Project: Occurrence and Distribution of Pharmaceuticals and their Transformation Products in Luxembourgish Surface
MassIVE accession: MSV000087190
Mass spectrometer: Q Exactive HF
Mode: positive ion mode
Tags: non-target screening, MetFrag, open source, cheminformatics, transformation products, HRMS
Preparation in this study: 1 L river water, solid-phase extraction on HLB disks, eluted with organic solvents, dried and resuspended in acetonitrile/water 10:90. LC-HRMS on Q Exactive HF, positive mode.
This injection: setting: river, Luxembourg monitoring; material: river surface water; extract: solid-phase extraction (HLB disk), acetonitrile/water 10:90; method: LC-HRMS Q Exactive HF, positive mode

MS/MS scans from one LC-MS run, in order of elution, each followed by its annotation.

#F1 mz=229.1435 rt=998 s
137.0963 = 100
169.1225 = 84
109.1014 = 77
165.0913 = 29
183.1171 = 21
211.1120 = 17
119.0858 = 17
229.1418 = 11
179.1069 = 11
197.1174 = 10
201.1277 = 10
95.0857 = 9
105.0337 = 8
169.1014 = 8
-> Ion C12H21O4+, likely [M+H]+ of C12H20O4; structure open.
Peak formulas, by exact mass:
- 95.0857 = C7H11+
- 105.0337 = C7H5O+
- 109.1014 = C8H13+
- 119.0858 = C9H11+
- 137.0963 = C9H13O+ loss of C3H8O3
- 165.0913 = C10H13O2+ loss of C2H8O2
- 169.1225 = C10H17O2+ loss of C2H4O2
- 179.1069 = C11H15O2+ loss of CH6O2
- 197.1174 = C11H17O3+ loss of CH4O
- 229.1418 = C12H21O4+ (precursor)

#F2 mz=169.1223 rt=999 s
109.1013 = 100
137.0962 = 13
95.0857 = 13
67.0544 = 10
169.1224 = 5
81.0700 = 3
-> The ion is C10H17O2+.
Peak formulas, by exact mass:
- 67.0544 = C5H7+
- 95.0857 = C7H11+ loss of C3H6O2
- 109.1013 = C8H13+ loss of C2H4O2
- 137.0962 = C9H13O+ loss of CH4O
- 169.1224 = C10H17O2+ (precursor)

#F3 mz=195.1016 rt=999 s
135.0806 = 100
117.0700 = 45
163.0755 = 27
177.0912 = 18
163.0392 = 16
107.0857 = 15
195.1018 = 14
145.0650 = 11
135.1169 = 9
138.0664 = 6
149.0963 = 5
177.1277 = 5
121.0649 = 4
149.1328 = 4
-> The ion is C11H15O3+.
Peak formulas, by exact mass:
- 107.0857 = C8H11+ loss of C3H4O3
- 117.0700 = C9H9+ loss of C2H6O3
- 121.0649 = C8H9O+ loss of C3H6O2
- 135.0806 = C9H11O+ loss of C2H4O2
- 145.0650 = C10H9O+ loss of CH6O2
- 149.0963 = C10H13O+ loss of CH2O2
- 163.0755 = C10H11O2+ loss of CH4O
- 177.0912 = C11H13O2+ loss of H2O
- 195.1018 = C11H15O3+ (precursor)

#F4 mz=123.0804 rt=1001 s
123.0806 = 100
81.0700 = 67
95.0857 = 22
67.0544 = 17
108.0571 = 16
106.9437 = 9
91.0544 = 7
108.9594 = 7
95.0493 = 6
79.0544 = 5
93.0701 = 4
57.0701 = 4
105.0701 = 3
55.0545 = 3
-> Ion C8H11O+, likely [M+H]+ of C8H10O; structure open. Likely class: Phenols.
Structure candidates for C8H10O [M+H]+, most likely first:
- 0.06 3,4-Xylenol, Cc1ccc(O)cc1C
- 0.04 2-Methylbenzyl alcohol, Cc1ccccc1CO
- 0.04 2,4-dimethylphenol, Cc1ccc(O)c(C)c1
- 0.04 4-Ethylphenol, CCc1ccc(O)cc1
- 0.04 2,6-Xylenol, Cc1cccc(C)c1O
- 0.78 not listed
Peak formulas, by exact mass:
- 57.0701 = C4H9+ loss of C4H2O
- 67.0544 = C5H7+ loss of C3H4O
- 79.0544 = C6H7+ loss of C2H4O
- 81.0700 = C6H9+ loss of C2H2O
- 91.0544 = C7H7+ loss of CH4O
- 93.0701 = C7H9+ loss of CH2O
- 95.0493 = C6H7O+ loss of C2H4
- 95.0857 = C7H11+ loss of CO
- 105.0701 = C8H9+ loss of H2O
- 108.0571 = C7H8O+•
- 123.0806 = C8H11O+ (precursor)

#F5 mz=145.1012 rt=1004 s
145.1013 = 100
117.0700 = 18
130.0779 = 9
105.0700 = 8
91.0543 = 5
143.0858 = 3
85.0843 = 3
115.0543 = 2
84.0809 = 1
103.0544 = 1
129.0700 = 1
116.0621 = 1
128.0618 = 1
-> The ion is C11H13+.
Peak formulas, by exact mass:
- 91.0543 = C7H7+ loss of C4H6
- 103.0544 = C8H7+ loss of C3H6
- 105.0700 = C8H9+ loss of C3H4
- 115.0543 = C9H7+ loss of C2H6
- 117.0700 = C9H9+ loss of C2H4
- 129.0700 = C10H9+ loss of CH4
- 130.0779 = C10H10+•
- 145.1013 = C11H13+ (precursor)

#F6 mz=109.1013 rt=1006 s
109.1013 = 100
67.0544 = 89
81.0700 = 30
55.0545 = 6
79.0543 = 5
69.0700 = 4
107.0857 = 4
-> The ion is C8H13+.
Peak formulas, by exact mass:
- 55.0545 = C4H7+ loss of C4H6
- 67.0544 = C5H7+ loss of C3H6
- 69.0700 = C5H9+ loss of C3H4
- 79.0543 = C6H7+ loss of C2H6
- 81.0700 = C6H9+ loss of C2H4
- 109.1013 = C8H13+ (precursor)

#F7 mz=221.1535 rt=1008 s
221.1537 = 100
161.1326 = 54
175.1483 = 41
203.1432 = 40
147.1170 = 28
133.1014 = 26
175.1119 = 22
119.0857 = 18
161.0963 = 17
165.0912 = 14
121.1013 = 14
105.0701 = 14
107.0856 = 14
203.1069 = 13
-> The ion is C14H21O2+.
Peak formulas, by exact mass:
- 105.0701 = C8H9+
- 107.0856 = C8H11+
- 119.0857 = C9H11+
- 121.1013 = C9H13+
- 133.1014 = C10H13+ loss of C4H8O2
- 147.1170 = C11H15+ loss of C3H6O2
- 161.0963 = C11H13O+ loss of C3H8O
- 161.1326 = C12H17+ loss of C2H4O2
- 165.0912 = C10H13O2+ loss of C4H8
- 175.1119 = C12H15O+ loss of C2H6O
- 175.1483 = C13H19+ loss of CH2O2
- 203.1432 = C14H19O+ loss of H2O
- 221.1537 = C14H21O2+ (precursor)

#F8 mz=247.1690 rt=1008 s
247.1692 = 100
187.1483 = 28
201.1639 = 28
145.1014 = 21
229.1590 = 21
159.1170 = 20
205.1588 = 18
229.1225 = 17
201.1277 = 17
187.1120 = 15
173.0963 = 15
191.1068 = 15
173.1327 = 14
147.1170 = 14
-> The ion is C16H23O2+.
Peak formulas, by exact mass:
- 145.1014 = C11H13+
- 147.1170 = C11H15+
- 159.1170 = C12H15+ loss of C4H8O2
- 173.0963 = C12H13O+ loss of C4H10O
- 173.1327 = C13H17+ loss of C3H6O2
- 187.1120 = C13H15O+ loss of C3H8O
- 187.1483 = C14H19+ loss of C2H4O2
- 191.1068 = C12H15O2+ loss of C4H8
- 201.1277 = C14H17O+ loss of C2H6O
- 201.1639 = C15H21+ loss of CH2O2
- 205.1588 = C14H21O+ loss of C2H2O
- 229.1590 = C16H21O+ loss of H2O
- 247.1692 = C16H23O2+ (precursor)

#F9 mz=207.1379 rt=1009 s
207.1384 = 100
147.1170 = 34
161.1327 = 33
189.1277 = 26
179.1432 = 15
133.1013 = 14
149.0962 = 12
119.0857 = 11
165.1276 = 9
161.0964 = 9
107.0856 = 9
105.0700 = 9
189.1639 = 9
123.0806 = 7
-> The ion is C13H19O2+.
Peak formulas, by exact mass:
- 105.0700 = C8H9+
- 107.0856 = C8H11+
- 119.0857 = C9H11+ loss of C4H8O2
- 123.0806 = C8H11O+ loss of C5H8O
- 133.1013 = C10H13+ loss of C3H6O2
- 147.1170 = C11H15+ loss of C2H4O2
- 149.0962 = C10H13O+ loss of C3H6O
- 161.0964 = C11H13O+ loss of C2H6O
- 161.1327 = C12H17+ loss of CH2O2
- 165.1276 = C11H17O+ loss of C2H2O
- 179.1432 = C12H19O+ loss of CO
- 189.1277 = C13H17O+ loss of H2O
- 207.1384 = C13H19O2+ (precursor)

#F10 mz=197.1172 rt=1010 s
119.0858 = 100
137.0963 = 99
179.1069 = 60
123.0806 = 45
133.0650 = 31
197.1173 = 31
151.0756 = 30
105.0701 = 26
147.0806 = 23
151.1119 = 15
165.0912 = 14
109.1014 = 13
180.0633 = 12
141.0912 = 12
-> The ion is C11H17O3+.
Peak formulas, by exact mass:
- 105.0701 = C8H9+ loss of C3H8O3
- 109.1014 = C8H13+ loss of C3H4O3
- 119.0858 = C9H11+ loss of C2H6O3
- 123.0806 = C8H11O+ loss of C3H6O2
- 133.0650 = C9H9O+ loss of C2H8O2
- 137.0963 = C9H13O+ loss of C2H4O2
- 141.0912 = C8H13O2+ loss of C3H4O
- 147.0806 = C10H11O+ loss of CH6O2
- 151.0756 = C9H11O2+ loss of C2H6O
- 151.1119 = C10H15O+ loss of CH2O2
- 165.0912 = C10H13O2+ loss of CH4O
- 179.1069 = C11H15O2+ loss of H2O
- 197.1173 = C11H17O3+ (precursor)

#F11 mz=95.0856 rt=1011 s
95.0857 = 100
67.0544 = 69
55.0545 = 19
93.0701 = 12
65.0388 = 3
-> The ion is C7H11+.
Peak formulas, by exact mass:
- 55.0545 = C4H7+ loss of C3H4
- 65.0388 = C5H5+ loss of C2H6
- 67.0544 = C5H7+ loss of C2H4
- 95.0857 = C7H11+ (precursor)

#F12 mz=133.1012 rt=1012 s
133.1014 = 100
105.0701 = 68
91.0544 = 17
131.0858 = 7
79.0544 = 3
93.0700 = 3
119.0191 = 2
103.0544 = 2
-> The ion is C10H13+.
Peak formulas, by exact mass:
- 79.0544 = C6H7+ loss of C4H6
- 91.0544 = C7H7+ loss of C3H6
- 93.0700 = C7H9+ loss of C3H4
- 105.0701 = C8H9+ loss of C2H4
- 133.1014 = C10H13+ (precursor)

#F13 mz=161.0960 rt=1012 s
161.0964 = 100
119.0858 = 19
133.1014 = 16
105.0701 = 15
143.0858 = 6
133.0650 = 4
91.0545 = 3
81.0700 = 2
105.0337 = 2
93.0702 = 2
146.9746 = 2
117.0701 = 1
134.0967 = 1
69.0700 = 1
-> The ion is C11H13O+.
Peak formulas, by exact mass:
- 69.0700 = C5H9+ loss of C6H4O
- 81.0700 = C6H9+ loss of C5H4O
- 91.0545 = C7H7+ loss of C4H6O
- 93.0702 = C7H9+ loss of C4H4O
- 105.0337 = C7H5O+ loss of C4H8
- 105.0701 = C8H9+ loss of C3H4O
- 117.0701 = C9H9+ loss of C2H4O
- 119.0858 = C9H11+ loss of C2H2O
- 133.0650 = C9H9O+ loss of C2H4
- 133.1014 = C10H13+ loss of CO
- 143.0858 = C11H11+ loss of H2O
- 161.0964 = C11H13O+ (precursor)

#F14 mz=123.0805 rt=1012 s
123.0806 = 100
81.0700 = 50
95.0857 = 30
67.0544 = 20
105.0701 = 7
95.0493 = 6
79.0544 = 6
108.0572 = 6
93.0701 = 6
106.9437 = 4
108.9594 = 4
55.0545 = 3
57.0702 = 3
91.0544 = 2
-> The ion is C8H11O+. Likely class: Phenols.
Peak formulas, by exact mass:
- 55.0545 = C4H7+ loss of C4H4O
- 57.0702 = C4H9+ loss of C4H2O
- 67.0544 = C5H7+ loss of C3H4O
- 79.0544 = C6H7+ loss of C2H4O
- 81.0700 = C6H9+ loss of C2H2O
- 93.0701 = C7H9+ loss of CH2O
- 95.0493 = C6H7O+ loss of C2H4
- 95.0857 = C7H11+ loss of CO
- 105.0701 = C8H9+ loss of H2O
- 108.0572 = C7H8O+•
- 123.0806 = C8H11O+ (precursor)

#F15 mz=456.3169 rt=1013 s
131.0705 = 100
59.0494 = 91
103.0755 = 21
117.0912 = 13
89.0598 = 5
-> Ion C21H46NO9+, likely [M+NH4]+ of C21H42O9; structure open.
Structure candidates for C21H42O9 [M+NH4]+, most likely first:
- 0.15 CC(O)COC(C)COC(C)COC(C)COC(C)COC(C)COC(C)C(=O)O (in silico)
- 0.05 CC(O)COC(C)COC(C)COC(C)COC(C)COC(C)COCCC(=O)O
- 0.80 not listed
Peak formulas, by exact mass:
- 59.0494 = C3H7O+
- 89.0598 = C4H9O2+
- 103.0755 = C5H11O2+
- 117.0912 = C6H13O2+
- 131.0705 = C6H11O3+

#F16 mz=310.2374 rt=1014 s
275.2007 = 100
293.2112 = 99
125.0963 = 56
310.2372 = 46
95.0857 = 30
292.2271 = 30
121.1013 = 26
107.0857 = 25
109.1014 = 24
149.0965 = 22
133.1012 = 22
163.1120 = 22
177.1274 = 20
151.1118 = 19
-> The ion is C18H32NO3+.
Peak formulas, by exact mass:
- 95.0857 = C7H11+
- 107.0857 = C8H11+
- 109.1014 = C8H13+
- 121.1013 = C9H13+
- 125.0963 = C8H13O+
- 133.1012 = C10H13+
- 149.0965 = C10H13O+
- 151.1118 = C10H15O+
- 163.1120 = C11H15O+
- 177.1274 = C12H17O+
- 275.2007 = C18H27O2+ loss of H2O + NH3
- 292.2271 = C18H30NO2+ loss of H2O
- 293.2112 = C18H29O3+ loss of NH3
- 310.2372 = C18H32NO3+ (precursor)

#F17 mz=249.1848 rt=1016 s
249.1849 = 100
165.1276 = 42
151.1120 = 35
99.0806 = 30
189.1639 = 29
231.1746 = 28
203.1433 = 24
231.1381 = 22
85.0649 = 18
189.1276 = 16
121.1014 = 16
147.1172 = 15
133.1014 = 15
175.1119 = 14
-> The ion is C16H25O2+.
Peak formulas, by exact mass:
- 85.0649 = C5H9O+
- 99.0806 = C6H11O+
- 121.1014 = C9H13+
- 133.1014 = C10H13+
- 147.1172 = C11H15+
- 151.1120 = C10H15O+ loss of C6H10O
- 165.1276 = C11H17O+ loss of C5H8O
- 175.1119 = C12H15O+ loss of C4H10O
- 189.1276 = C13H17O+ loss of C3H8O
- 189.1639 = C14H21+ loss of C2H4O2
- 203.1433 = C14H19O+ loss of C2H6O
- 231.1746 = C16H23O+ loss of H2O
- 249.1849 = C16H25O2+ (precursor)

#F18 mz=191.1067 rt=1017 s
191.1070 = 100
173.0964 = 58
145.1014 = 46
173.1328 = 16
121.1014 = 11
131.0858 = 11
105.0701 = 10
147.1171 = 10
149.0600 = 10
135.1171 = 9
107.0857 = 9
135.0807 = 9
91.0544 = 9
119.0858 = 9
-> The ion is C12H15O2+.
Peak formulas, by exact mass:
- 91.0544 = C7H7+
- 105.0701 = C8H9+ loss of C4H6O2
- 107.0857 = C8H11+ loss of C4H4O2
- 119.0858 = C9H11+ loss of C3H4O2
- 121.1014 = C9H13+ loss of C3H2O2
- 131.0858 = C10H11+ loss of C2H4O2
- 135.0807 = C9H11O+ loss of C3H4O
- 135.1171 = C10H15+ loss of C2O2
- 145.1014 = C11H13+ loss of CH2O2
- 147.1171 = C11H15+ loss of CO2
- 149.0600 = C9H9O2+ loss of C3H6
- 173.0964 = C12H13O+ loss of H2O
- 191.1070 = C12H15O2+ (precursor)

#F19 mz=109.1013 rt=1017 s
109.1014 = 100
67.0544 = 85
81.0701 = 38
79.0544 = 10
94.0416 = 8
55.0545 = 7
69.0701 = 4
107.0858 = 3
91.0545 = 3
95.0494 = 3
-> The ion is C8H13+. May be an in-source fragment.
Peak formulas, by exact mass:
- 55.0545 = C4H7+ loss of C4H6
- 67.0544 = C5H7+ loss of C3H6
- 69.0701 = C5H9+ loss of C3H4
- 79.0544 = C6H7+ loss of C2H6
- 81.0701 = C6H9+ loss of C2H4
- 109.1014 = C8H13+ (precursor)

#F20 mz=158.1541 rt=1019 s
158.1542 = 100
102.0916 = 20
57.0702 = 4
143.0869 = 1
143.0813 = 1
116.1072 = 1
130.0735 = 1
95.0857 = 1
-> Ion C9H20NO+, likely [M+H]+ of C9H19NO; structure open.
Peak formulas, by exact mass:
- 57.0702 = C4H9+
- 102.0916 = C5H12NO+ loss of C4H8
- 158.1542 = C9H20NO+ (precursor)

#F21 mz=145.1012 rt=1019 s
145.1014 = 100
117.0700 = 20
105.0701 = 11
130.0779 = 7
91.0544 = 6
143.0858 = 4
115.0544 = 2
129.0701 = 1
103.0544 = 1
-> The ion is C11H13+. May be an in-source fragment.
Peak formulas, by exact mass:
- 91.0544 = C7H7+ loss of C4H6
- 103.0544 = C8H7+ loss of C3H6
- 105.0701 = C8H9+ loss of C3H4
- 115.0544 = C9H7+ loss of C2H6
- 117.0700 = C9H9+ loss of C2H4
- 129.0701 = C10H9+ loss of CH4
- 130.0779 = C10H10+•
- 145.1014 = C11H13+ (precursor)

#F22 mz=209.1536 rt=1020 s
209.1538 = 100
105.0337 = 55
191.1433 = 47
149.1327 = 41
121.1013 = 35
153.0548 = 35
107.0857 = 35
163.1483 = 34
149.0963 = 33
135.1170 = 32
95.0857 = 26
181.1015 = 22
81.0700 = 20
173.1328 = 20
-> The ion is C13H21O2+.
Structure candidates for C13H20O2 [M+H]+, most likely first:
- 0.11 CC(=O)C=CC12OC1(C)CCCC2(C)C
- 0.03 3,3,5-trimethyl-4-[(E)-3-oxobut-1-enyl]cyclohexan-1-one, CC(=O)C=CC1C(C)CC(=O)CC1(C)C
- 0.86 not listed
Peak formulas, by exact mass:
- 81.0700 = C6H9+
- 95.0857 = C7H11+
- 105.0337 = C7H5O+
- 107.0857 = C8H11+
- 121.1013 = C9H13+ loss of C4H8O2
- 135.1170 = C10H15+ loss of C3H6O2
- 149.0963 = C10H13O+ loss of C3H8O
- 149.1327 = C11H17+ loss of C2H4O2
- 163.1483 = C12H19+ loss of CH2O2
- 173.1328 = C13H17+ loss of 2 H2O
- 191.1433 = C13H19O+ loss of H2O
- 209.1538 = C13H21O2+ (precursor)

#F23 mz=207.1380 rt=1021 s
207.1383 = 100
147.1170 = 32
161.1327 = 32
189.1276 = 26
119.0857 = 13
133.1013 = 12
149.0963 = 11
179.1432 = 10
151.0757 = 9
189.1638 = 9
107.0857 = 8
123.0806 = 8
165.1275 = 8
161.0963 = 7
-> The ion is C13H19O2+.
Peak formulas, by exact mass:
- 107.0857 = C8H11+
- 119.0857 = C9H11+ loss of C4H8O2
- 123.0806 = C8H11O+ loss of C5H8O
- 133.1013 = C10H13+ loss of C3H6O2
- 147.1170 = C11H15+ loss of C2H4O2
- 149.0963 = C10H13O+ loss of C3H6O
- 151.0757 = C9H11O2+ loss of C4H8
- 161.0963 = C11H13O+ loss of C2H6O
- 161.1327 = C12H17+ loss of CH2O2
- 165.1275 = C11H17O+ loss of C2H2O
- 179.1432 = C12H19O+ loss of CO
- 189.1276 = C13H17O+ loss of H2O
- 207.1383 = C13H19O2+ (precursor)

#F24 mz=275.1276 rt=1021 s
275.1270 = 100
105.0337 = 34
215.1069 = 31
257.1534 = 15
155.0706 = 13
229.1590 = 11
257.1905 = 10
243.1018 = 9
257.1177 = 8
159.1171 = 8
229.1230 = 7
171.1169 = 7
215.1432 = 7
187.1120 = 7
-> The ion is C16H19O4+.
Peak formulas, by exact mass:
- 105.0337 = C7H5O+
- 155.0706 = C8H11O3+
- 159.1171 = C12H15+
- 171.1169 = C13H15+
- 187.1120 = C13H15O+ loss of C3H4O3
- 215.1069 = C14H15O2+ loss of C2H4O2
- 229.1230 = C15H17O2+ loss of CH2O2
- 243.1018 = C15H15O3+ loss of CH4O
- 257.1177 = C16H17O3+ loss of H2O
- 275.1270 = C16H19O4+ (precursor)

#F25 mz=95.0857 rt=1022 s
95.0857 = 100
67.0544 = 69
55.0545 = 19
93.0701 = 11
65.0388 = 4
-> The ion is C7H11+.
Peak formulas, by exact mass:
- 55.0545 = C4H7+ loss of C3H4
- 65.0388 = C5H5+ loss of C2H6
- 67.0544 = C5H7+ loss of C2H4
- 95.0857 = C7H11+ (precursor)

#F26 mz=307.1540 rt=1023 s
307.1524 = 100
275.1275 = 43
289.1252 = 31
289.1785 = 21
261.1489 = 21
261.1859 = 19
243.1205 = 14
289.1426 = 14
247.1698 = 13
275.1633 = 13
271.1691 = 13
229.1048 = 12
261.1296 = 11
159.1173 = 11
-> The ion is C17H23O5+.
Peak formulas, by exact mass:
- 159.1173 = C12H15+
- 261.1489 = C16H21O3+ loss of CH2O2
- 275.1275 = C16H19O4+ loss of CH4O
- 289.1426 = C17H21O4+ loss of H2O
- 307.1524 = C17H23O5+ (precursor)

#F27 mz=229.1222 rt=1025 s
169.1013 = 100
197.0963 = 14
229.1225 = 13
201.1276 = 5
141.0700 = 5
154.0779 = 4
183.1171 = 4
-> The ion is C15H17O2+.
Peak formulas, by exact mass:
- 141.0700 = C11H9+ loss of C4H8O2
- 169.1013 = C13H13+ loss of C2H4O2
- 197.0963 = C14H13O+ loss of CH4O
- 201.1276 = C14H17O+ loss of CO
- 229.1225 = C15H17O2+ (precursor)

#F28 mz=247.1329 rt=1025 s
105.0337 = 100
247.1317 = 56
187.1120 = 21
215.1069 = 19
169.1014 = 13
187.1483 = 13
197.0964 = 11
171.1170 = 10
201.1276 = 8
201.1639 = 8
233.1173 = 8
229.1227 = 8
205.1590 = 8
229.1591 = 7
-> The ion is C15H19O3+.
Peak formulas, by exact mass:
- 105.0337 = C7H5O+
- 169.1014 = C13H13+ loss of C2H6O3
- 171.1170 = C13H15+ loss of C2H4O3
- 187.1120 = C13H15O+ loss of C2H4O2
- 197.0964 = C14H13O+ loss of CH6O2
- 201.1276 = C14H17O+ loss of CH2O2
- 215.1069 = C14H15O2+ loss of CH4O
- 229.1227 = C15H17O2+ loss of H2O
- 233.1173 = C14H17O3+ loss of CH2
- 247.1317 = C15H19O3+ (precursor)

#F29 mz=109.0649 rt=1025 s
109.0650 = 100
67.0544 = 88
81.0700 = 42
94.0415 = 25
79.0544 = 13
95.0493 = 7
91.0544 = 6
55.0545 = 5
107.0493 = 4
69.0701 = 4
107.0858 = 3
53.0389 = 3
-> The ion is C7H9O+.
Peak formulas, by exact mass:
- 55.0545 = C4H7+ loss of C3H2O
- 67.0544 = C5H7+ loss of C2H2O
- 79.0544 = C6H7+ loss of CH2O
- 81.0700 = C6H9+ loss of CO
- 91.0544 = C7H7+ loss of H2O
- 94.0415 = C6H6O+•
- 95.0493 = C6H7O+ loss of CH2
- 109.0650 = C7H9O+ (precursor)

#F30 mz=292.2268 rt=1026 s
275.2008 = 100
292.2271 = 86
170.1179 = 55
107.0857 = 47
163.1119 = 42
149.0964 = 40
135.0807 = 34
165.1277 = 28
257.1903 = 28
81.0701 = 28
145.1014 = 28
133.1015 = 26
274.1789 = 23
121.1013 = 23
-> The ion is C18H30NO2+.
Peak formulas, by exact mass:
- 81.0701 = C6H9+
- 107.0857 = C8H11+
- 121.1013 = C9H13+
- 133.1015 = C10H13+
- 135.0807 = C9H11O+
- 145.1014 = C11H13+
- 149.0964 = C10H13O+
- 163.1119 = C11H15O+
- 165.1277 = C11H17O+
- 170.1179 = C9H16NO2+
- 257.1903 = C18H25O+ loss of H2O + NH3
- 275.2008 = C18H27O2+ loss of NH3
- 292.2271 = C18H30NO2+ (precursor)

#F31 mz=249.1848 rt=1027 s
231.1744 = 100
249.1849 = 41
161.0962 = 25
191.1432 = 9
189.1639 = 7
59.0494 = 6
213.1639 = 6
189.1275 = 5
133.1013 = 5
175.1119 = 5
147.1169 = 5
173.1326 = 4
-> The ion is C16H25O2+. May be an in-source fragment.
Peak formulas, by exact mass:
- 59.0494 = C3H7O+
- 133.1013 = C10H13+
- 147.1169 = C11H15+
- 161.0962 = C11H13O+ loss of C5H12O
- 173.1326 = C13H17+ loss of C3H8O2
- 175.1119 = C12H15O+ loss of C4H10O
- 189.1275 = C13H17O+ loss of C3H8O
- 189.1639 = C14H21+ loss of C2H4O2
- 191.1432 = C13H19O+ loss of C3H6O
- 213.1639 = C16H21+ loss of 2 H2O
- 231.1744 = C16H23O+ loss of H2O
- 249.1849 = C16H25O2+ (precursor)

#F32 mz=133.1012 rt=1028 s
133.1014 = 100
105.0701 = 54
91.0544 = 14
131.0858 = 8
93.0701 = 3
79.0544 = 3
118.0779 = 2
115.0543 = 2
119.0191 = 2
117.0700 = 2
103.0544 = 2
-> The ion is C10H13+.
Peak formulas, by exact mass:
- 79.0544 = C6H7+ loss of C4H6
- 91.0544 = C7H7+ loss of C3H6
- 93.0701 = C7H9+ loss of C3H4
- 105.0701 = C8H9+ loss of C2H4
- 133.1014 = C10H13+ (precursor)

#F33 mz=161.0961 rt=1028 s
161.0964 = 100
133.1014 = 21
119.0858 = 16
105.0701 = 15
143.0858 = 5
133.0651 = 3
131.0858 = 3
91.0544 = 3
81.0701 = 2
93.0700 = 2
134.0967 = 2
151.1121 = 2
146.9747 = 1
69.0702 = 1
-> The ion is C11H13O+. May be an in-source fragment.
Peak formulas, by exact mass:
- 69.0702 = C5H9+ loss of C6H4O
- 81.0701 = C6H9+ loss of C5H4O
- 91.0544 = C7H7+ loss of C4H6O
- 93.0700 = C7H9+ loss of C4H4O
- 105.0701 = C8H9+ loss of C3H4O
- 119.0858 = C9H11+ loss of C2H2O
- 131.0858 = C10H11+ loss of CH2O
- 133.0651 = C9H9O+ loss of C2H4
- 133.1014 = C10H13+ loss of CO
- 143.0858 = C11H11+ loss of H2O
- 161.0964 = C11H13O+ (precursor)
